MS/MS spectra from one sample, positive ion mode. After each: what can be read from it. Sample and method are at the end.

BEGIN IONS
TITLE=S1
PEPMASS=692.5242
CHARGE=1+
55.0558 6 C4H7+
57.0690 100 C4H9+
67.0560 19 C5H7+
69.0693 19 C5H9+
71.0835 12 C5H11+
81.0668 28
83.0854 27 C6H11+
85.1025 28 C6H13+
95.0820 8
97.1008 5 C7H13+
109.1021 33 C8H13+
111.1094 25
123.1184 18 C9H15+
137.1330 20 C10H17+
165.1643 7 C12H21+
327.2953 4
551.5042 18 C35H67O4+
END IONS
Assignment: Ion formula C37H75NO8P+; adduct and structure open. Class: Glycerophospholipids. (p = 1.00). tR 1697 s.

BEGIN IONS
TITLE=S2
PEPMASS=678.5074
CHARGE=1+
55.0543 26 C4H7+
57.0716 33 C4H9+
69.0689 32 C5H9+
71.0855 100 C5H11+
81.0690 22 C6H9+
83.0854 25 C6H11+
85.0988 11
95.0862 51 C7H11+
97.0989 22
109.0996 34 C8H13+
123.1105 6
211.1999 8
268.2602 7 C17H34NO+
299.2575 12 C18H35O3+
537.4927 44 C34H65O4+
END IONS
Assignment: [M+H]+ of PE 31:0, C36H72NO8P (rule-based lipid annotation). tR 1704 s.

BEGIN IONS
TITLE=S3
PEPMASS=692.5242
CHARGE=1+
55.0584 15
57.0724 90
67.0533 15 C5H7+
69.0692 20 C5H9+
71.0843 100 C5H11+
81.0658 42
83.0824 19
85.1048 18
95.0854 70 C7H11+
95.1326 18
97.1016 68 C7H13+
109.0965 67
113.1321 14 C8H17+
123.1147 27 C9H15+
137.1425 13
268.2562 20
282.2804 13 C18H36NO+
551.4956 85
END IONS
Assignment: Fragments are those of a phosphatidylethanolamine. Mass fits PE 32:0, C37H74NO8P, as [M+H]+. tR 1708 s.

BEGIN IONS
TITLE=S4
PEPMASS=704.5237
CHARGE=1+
57.0713 13 C4H9+
67.0497 29
69.0677 34
71.0855 18 C5H11+
81.0696 50 C6H9+
83.0841 25 C6H11+
85.1028 36 C6H13+
95.0839 100 C7H11+
97.1001 55 C7H13+
107.0854 16 C8H11+
109.0985 43
111.1153 16 C8H15+
123.1136 18
135.1146 21
137.1434 20
177.1618 14 C13H21+
233.2283 11 C17H29+
563.5054 31 C36H67O4+
END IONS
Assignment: Level 3: PE 33:1 | C38H74NO8P | [M+H]+. tR 1708 s.

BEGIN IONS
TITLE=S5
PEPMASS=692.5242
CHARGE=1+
57.0701 100 C4H9+
62.0600 29 C2H8NO+
67.0523 34 C5H7+
69.0700 45 C5H9+
71.0868 12 C5H11+
81.0675 44
83.0835 31 C6H11+
85.1003 46 C6H13+
95.0860 75 C7H11+
97.1027 14 C7H13+
109.0987 44
111.1149 10 C8H15+
123.1103 13
135.9993 8
151.1395 11
243.2277 14
296.2658 8
551.5023 43 C35H67O4+
END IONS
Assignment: Fragments are those of a phosphatidylethanolamine. Mass fits PE 32:0, C37H74NO8P, as [M+H]+. tR 1710 s.

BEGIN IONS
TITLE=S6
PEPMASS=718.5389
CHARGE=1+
55.0538 11 C4H7+
57.0704 100 C4H9+
69.0687 29 C5H9+
71.0857 23 C5H11+
79.0574 25
81.0705 63 C6H9+
83.0831 20
85.0978 15
97.0640 59 C6H9O+
97.0971 19
99.1127 40
109.0993 8 C8H13+
110.1043 21
121.0954 7
123.1084 22
282.2797 19 C18H36NO+
313.2719 24 C19H37O3+
539.1232 15
END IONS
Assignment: Ion formula C39H77NO8P+; adduct and structure open. Class: Glycerophospholipids. (p = 0.98). tR 1720 s.

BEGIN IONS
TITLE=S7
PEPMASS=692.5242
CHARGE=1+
57.0731 35
69.0683 54 C5H9+
71.0866 76 C5H11+
81.0729 50
83.0860 71 C6H11+
85.1007 58 C6H13+
93.0702 16 C7H9+
95.0850 100 C7H11+
95.8809 7
97.0983 7
123.1144 30
137.1283 8
268.2667 6
282.2709 6
296.2970 18 C19H38NO+
551.5160 34
END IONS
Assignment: Ion formula C37H75NO8P+; adduct and structure open. Class: Glycerophospholipids. (p = 1.00). tR 1721 s.

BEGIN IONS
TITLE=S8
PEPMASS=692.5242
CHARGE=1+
55.0542 35 C4H7+
57.0718 49
67.0511 24
69.0685 47 C5H9+
71.0854 100 C5H11+
81.0704 66 C6H9+
85.1035 84
95.0885 98
97.0973 43
109.1039 44
123.1164 55 C9H15+
137.1337 42 C10H17+
155.0113 28
268.2597 30
296.2906 13
313.2695 14 C19H37O3+
327.2984 19
551.4995 44 C35H67O4+
END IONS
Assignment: Lipid: PE 32:0 (C37H74NO8P, [M+H]+). tR 1723 s.

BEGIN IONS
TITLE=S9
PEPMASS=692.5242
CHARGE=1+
55.0560 13 C4H7+
57.0686 9 C4H9+
69.0686 10 C5H9+
70.0684 8
71.0847 57 C5H11+
81.0672 18
83.0817 20
95.0842 100 C7H11+
97.0951 68
109.0985 17
111.1150 64 C8H15+
123.1197 24
127.1428 5
179.1785 13 C13H23+
268.2589 28
282.2818 9 C18H36NO+
551.5073 16 C35H67O4+
553.0569 6
END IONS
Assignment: Ion formula C37H75NO8P+; adduct and structure open. Class: Glycerophospholipids. (p = 0.98). tR 1733 s.

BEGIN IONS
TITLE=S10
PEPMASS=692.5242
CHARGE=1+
57.0678 52
67.0556 49 C5H7+
69.0733 23
71.0479 9 C4H7O+
71.0814 11
81.0716 14 C6H9+
83.0849 100 C6H11+
85.0968 12
95.0837 40 C7H11+
97.1004 34 C7H13+
109.1020 82 C8H13+
123.1189 17
151.1464 6 C11H19+
268.2657 8 C17H34NO+
282.2814 14 C18H36NO+
327.2912 5
551.5076 58 C35H67O4+
END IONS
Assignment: Fragments are those of a phosphatidylethanolamine. Mass fits PE 32:0, C37H74NO8P, as [M+H]+. tR 1735 s.

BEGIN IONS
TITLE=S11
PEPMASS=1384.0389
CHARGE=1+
55.0516 9
57.0702 100 C4H9+
67.0515 6
71.0837 52 C5H11+
85.1015 51 C6H13+
109.1000 58 C8H13+
111.1110 6
189.1545 39
251.2447 8
523.5361 23
536.4842 9
537.4750 17
537.5479 12
538.4966 9
551.5079 94
552.3223 5
552.5087 5
552.5938 6
END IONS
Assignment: Lipid PE 32:0 (C37H74NO8P, [2M+H]+); chains and positions are not fixed. This ion alone may not settle the call. (p = 0.91). tR 1741 s.

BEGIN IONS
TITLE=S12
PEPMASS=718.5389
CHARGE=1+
57.0712 8 C4H9+
67.0515 9
69.0684 100 C5H9+
80.9825 6 HO5+
81.0741 21
83.0833 35
95.0823 15
107.0850 11 C8H11+
109.1000 63 C8H13+
123.1187 10
135.1165 23 C10H15+
210.1716 5
265.2495 18 C18H33O+
325.2670 8
339.2762 22
577.5148 27 C37H69O4+
611.6339 5
END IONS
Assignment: C39H77NO8P+; most likely C39H76NO8P as [M+H]+. No structure assigned. Class: Glycerophospholipids. (p = 0.99). tR 1746 s.

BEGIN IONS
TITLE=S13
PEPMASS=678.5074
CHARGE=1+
55.0502 6
57.0697 73 C4H9+
69.0704 69 C5H9+
71.0857 100 C5H11+
81.0690 49 C6H9+
85.0480 5
85.1035 21
95.0866 70 C7H11+
109.1016 77 C8H13+
111.1094 7
123.1176 58 C9H15+
204.0812 14 C15H10N+
268.2594 13
282.2674 10
285.2329 18
537.4861 30 C34H65O4+
END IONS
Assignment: phosphatidylethanolamine; PE 31:0; C36H72NO8P; [M+H]+. Sum composition; the individual chains are not resolved. tR 1746 s.

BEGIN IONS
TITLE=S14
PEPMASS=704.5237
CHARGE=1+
57.0696 33 C4H9+
67.0521 13
69.0706 61 C5H9+
71.0869 28 C5H11+
79.0561 42
81.0712 36 C6H9+
83.0863 7 C6H11+
85.0998 43 C6H13+
95.0852 100 C7H11+
97.0979 50
109.1002 14 C8H13+
111.1127 19
119.0819 15
137.1333 9 C10H17+
167.1423 9 C11H19O+
251.2366 23 C17H31O+
313.2624 11
563.4995 22 C36H67O4+
END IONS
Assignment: C38H75NO8P+; most likely C38H74NO8P as [M+H]+. No structure assigned. Class: Glycerophospholipids. (p = 0.95). tR 1760 s.

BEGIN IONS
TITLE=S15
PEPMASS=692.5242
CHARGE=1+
55.0534 24 C4H7+
67.0567 59
69.0659 29
71.0867 94 C5H11+
81.0700 78 C6H9+
83.0830 100
95.0860 97 C7H11+
96.0871 34
109.0995 85 C8H13+
121.1112 11
123.1174 28 C9H15+
151.1500 14
155.0148 16
165.1659 9
235.2407 18 C17H31+
268.2582 32
551.4990 91 C35H67O4+
553.9514 8
END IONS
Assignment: [M+H]+ of PE 32:0, C37H74NO8P (rule-based lipid annotation). tR 1772 s.

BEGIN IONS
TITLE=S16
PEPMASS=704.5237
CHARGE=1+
55.0558 68 C4H7+
57.0715 60 C4H9+
69.0713 92 C5H9+
71.0835 65
95.0857 100 C7H11+
107.0927 12
109.0998 16 C8H13+
123.1122 31
149.1352 10
251.2412 20
282.2764 46 C18H36NO+
294.2711 6
328.0830 6
563.5048 40 C36H67O4+
END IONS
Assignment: Level 3: PE 33:1 | C38H74NO8P | [M+H]+. tR 1773 s.

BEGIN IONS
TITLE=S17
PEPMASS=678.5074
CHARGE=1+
57.0709 100 C4H9+
57.9040 10
81.0710 5 C6H9+
83.0842 39 C6H11+
95.0814 14
96.1058 6
100.0586 12
109.0963 23
123.1164 33 C9H15+
282.2770 9 C18H36NO+
299.2355 7 C21H31O+
END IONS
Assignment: Ion formula C36H73NO8P+; adduct and structure open. Class: Glycerophospholipids. (p = 0.94). tR 1774 s.

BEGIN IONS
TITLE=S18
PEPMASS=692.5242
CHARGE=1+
57.0713 55 C4H9+
67.0564 60
69.0665 25
71.0862 86 C5H11+
81.0665 47
84.0886 23
85.1008 79 C6H13+
95.0860 100 C7H11+
109.1021 84 C8H13+
111.1135 17
137.1311 32 C10H17+
151.1503 8
165.1597 33
239.2426 20
268.2489 11
327.2685 27 C23H35O+
551.5064 58 C35H67O4+
643.1108 11
END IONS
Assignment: Fragments are those of a phosphatidylethanolamine. Mass fits PE 32:0, C37H74NO8P, as [M+H]+. tR 1774 s.

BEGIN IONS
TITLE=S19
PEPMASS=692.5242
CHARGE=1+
55.0550 23 C4H7+
57.0731 12
67.0526 39 C5H7+
69.0689 25 C5H9+
81.0659 27
83.0836 10 C6H11+
85.1015 27 C6H13+
95.0854 100 C7H11+
95.9063 11
109.1035 52
123.1103 10
207.2041 15
268.2859 12
299.2667 8
313.2608 21
327.2950 35
327.3789 11
551.5078 38 C35H67O4+
END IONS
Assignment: phosphatidylethanolamine; PE 32:0; C37H74NO8P; [M+H]+. tR 1785 s.

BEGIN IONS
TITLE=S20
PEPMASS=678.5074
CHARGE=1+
57.0706 100 C4H9+
69.0712 21 C5H9+
83.0853 47 C6H11+
85.0624 22
85.0992 16 C6H13+
95.0805 38
116.0514 6
123.1126 29
137.1278 16
268.2607 10 C17H34NO+
END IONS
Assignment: C36H73NO8P+; most likely C36H72NO8P as [M+H]+. No structure assigned. Class: Glycerophospholipids. (p = 1.00). tR 2025 s.

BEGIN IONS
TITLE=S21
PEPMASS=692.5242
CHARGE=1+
55.0513 8
57.0699 100 C4H9+
67.0547 5 C5H7+
69.0683 11 C5H9+
71.0849 33 C5H11+
81.0685 8 C6H9+
85.1005 25 C6H13+
95.0852 33 C7H11+
97.1002 14 C7H13+
109.0997 42 C8H13+
123.1155 5 C9H15+
235.2384 6
268.2602 22 C17H34NO+
282.2786 8 C18H36NO+
296.2793 12
313.2789 5
328.2842 4 C19H38NO3+
551.5016 26 C35H67O4+
END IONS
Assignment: C37H75NO8P+; most likely C37H74NO8P as [M+H]+. No structure assigned. Class: Glycerophospholipids. (p = 0.96). tR 2029 s.

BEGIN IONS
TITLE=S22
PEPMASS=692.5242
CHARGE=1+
57.0704 34 C4H9+
69.0688 5 C5H9+
71.0867 31 C5H11+
81.0703 17 C6H9+
85.0978 9
93.0720 17
95.0846 100 C7H11+
109.0978 19
111.1074 12
123.1174 22 C9H15+
125.1314 10 C9H17+
142.0307 6
268.2586 5
294.0226 4
551.5023 41 C35H67O4+
END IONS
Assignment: phosphatidylethanolamine; PE 32:0; C37H74NO8P; [M+H]+. Only the total of carbons and double bonds is known. tR 2031 s.

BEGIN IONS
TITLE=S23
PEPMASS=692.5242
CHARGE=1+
57.0704 100 C4H9+
67.0554 16 C5H7+
69.0692 48 C5H9+
71.0836 25 C5H11+
81.0718 56
83.0816 9
85.1010 17 C6H13+
95.0840 16 C7H11+
109.0986 12
123.1183 60 C9H15+
151.1487 9 C11H19+
165.1690 20
268.2591 11
282.2781 8 C18H36NO+
284.0673 8
313.2724 17 C19H37O3+
525.5367 8
551.4969 23
END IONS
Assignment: Ion formula C37H75NO8P+; adduct and structure open. Class: Glycerophospholipids. (p = 1.00). tR 2042 s.

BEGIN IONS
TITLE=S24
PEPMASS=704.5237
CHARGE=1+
57.0690 8 C4H9+
78.0433 30
81.0693 19 C6H9+
85.1005 15 C6H13+
95.0872 100 C7H11+
97.1049 13
109.0971 8
372.0940 9
563.5068 61 C36H67O4+
END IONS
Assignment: Fragments are those of a phosphatidylethanolamine. Mass fits PE 33:1, C38H74NO8P, as [M+H]+. tR 2051 s.

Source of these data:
Species: Streptomyces sp.
Acquired on: 6530A Q-TOF LC/MS
Study design: Extracts of environmental Streptomyces and Nocardia actinobacterial isolates from Mexico were profiled by LC-MS/MS for natural products discovery. The design is a survey of isolates without treatment groups.
Latitude and longitude as deposited: 18.06 N, 89.48 W
Dataset: Mexican Actinobacterial Isolates
